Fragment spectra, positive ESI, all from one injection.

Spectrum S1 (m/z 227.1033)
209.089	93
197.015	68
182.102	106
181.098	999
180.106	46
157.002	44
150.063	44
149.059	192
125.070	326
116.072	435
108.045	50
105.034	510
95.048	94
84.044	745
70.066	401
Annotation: Ion C10H15N2O4+, likely [M+H]+ of C10H14N2O4; structure open. Likely class: Carboxylic acids and derivatives. RT 33 s.
Peaks: 70.066: C4H8N+ | 84.044: C4H6NO+ | 95.048: C6H7O+ | 105.034: C7H5O+ | 108.045: C6H6NO+ | 116.072: C5H10NO2+ | 125.070: C6H9N2O+ | 149.059: C9H9O2+ loss of CH6N2O2 | 181.098: C9H13N2O2+ loss of CH2O2

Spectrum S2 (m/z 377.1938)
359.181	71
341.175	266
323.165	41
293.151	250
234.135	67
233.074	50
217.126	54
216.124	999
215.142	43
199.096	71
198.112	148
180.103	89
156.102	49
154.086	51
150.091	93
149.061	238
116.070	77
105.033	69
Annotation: Ion C16H29N2O8+, likely [M+H]+ of C16H28N2O8; structure open. Likely class: Carboxylic acids and derivatives. RT 44 s.
Peaks: 105.033: C7H5O+ | 116.070: C5H10NO2+ | 149.061: C9H9O2+ | 150.091: C9H12NO+ | 154.086: C8H12NO2+ | 156.102: C8H14NO2+ | 180.103: C10H14NO2+ | 198.112: C10H16NO3+ | 199.096: C10H15O4+ | 215.142: C15H19O+ | 216.124: C10H18NO4+ | 234.135: C10H20NO5+ | 293.151: C15H21N2O4+ loss of CH8O4 | 341.175: C16H25N2O6+ loss of 2 H2O | 359.181: C16H27N2O7+ loss of H2O
Candidates for C16H28N2O8 [M+H]+, with the chance of each: CC(C)C(NCC(=O)C(O)C(O)C(O)CO)C(=O)N1CCCC1C(=O)O (in silico) 14% | other 86%

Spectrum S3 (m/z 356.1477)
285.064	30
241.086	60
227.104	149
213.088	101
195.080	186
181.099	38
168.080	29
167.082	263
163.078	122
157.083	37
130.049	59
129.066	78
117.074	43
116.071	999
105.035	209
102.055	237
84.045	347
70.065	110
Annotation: The ion is C15H22N3O7+. RT 47 s.
Peaks: 70.065: C4H8N+ | 84.045: C4H6NO+ | 102.055: C4H8NO2+ | 105.035: C7H5O+ | 116.071: C5H10NO2+ | 129.066: C5H9N2O2+ | 130.049: C5H8NO3+ | 167.082: C8H11N2O2+ | 195.080: C14H11O+ | 213.088: C9H13N2O4+ | 227.104: C10H15N2O4+
Candidates, with the chance of each: Glu-Glu-Pro, NC(CCC(=O)O)C(=O)NC(CCC(=O)O)C(=O)N1CCCC1C(=O)O as [M+H-H2O]+ 19% | O=C(O)CCC(NC(=O)C1CCC(=O)N1)C(=O)N1CCCC1C(=O)O as [M+H]+ (in silico) 15% | other 66%

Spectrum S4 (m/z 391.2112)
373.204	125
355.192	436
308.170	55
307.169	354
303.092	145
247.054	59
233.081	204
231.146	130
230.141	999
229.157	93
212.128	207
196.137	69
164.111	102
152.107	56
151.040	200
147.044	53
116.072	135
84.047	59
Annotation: Ion C17H31N2O8+, likely [M+H]+ of C17H30N2O8; structure open. Likely class: Carboxylic acids and derivatives. RT 76 s.
Peaks: 116.072: C5H10NO2+ | 147.044: C9H7O2+ | 151.040: C8H7O3+ | 152.107: C9H14NO+ | 212.128: C11H18NO3+ | 230.141: C11H20NO4+ | 247.054: C8H11N2O7+ | 307.169: C16H23N2O4+ loss of CH8O4
Candidates for C17H30N2O8 [M+H]+, with the chance of each: CC(C)CC(NCC(=O)C(O)C(O)C(O)CO)C(=O)N1CCCC1C(=O)O (in silico) 16% | other 84%

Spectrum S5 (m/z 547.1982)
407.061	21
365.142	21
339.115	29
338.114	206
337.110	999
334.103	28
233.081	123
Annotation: No confident match or formula. RT 84 s.

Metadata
Source: Homo sapiens
Mass spectrometer: maXis
Preparation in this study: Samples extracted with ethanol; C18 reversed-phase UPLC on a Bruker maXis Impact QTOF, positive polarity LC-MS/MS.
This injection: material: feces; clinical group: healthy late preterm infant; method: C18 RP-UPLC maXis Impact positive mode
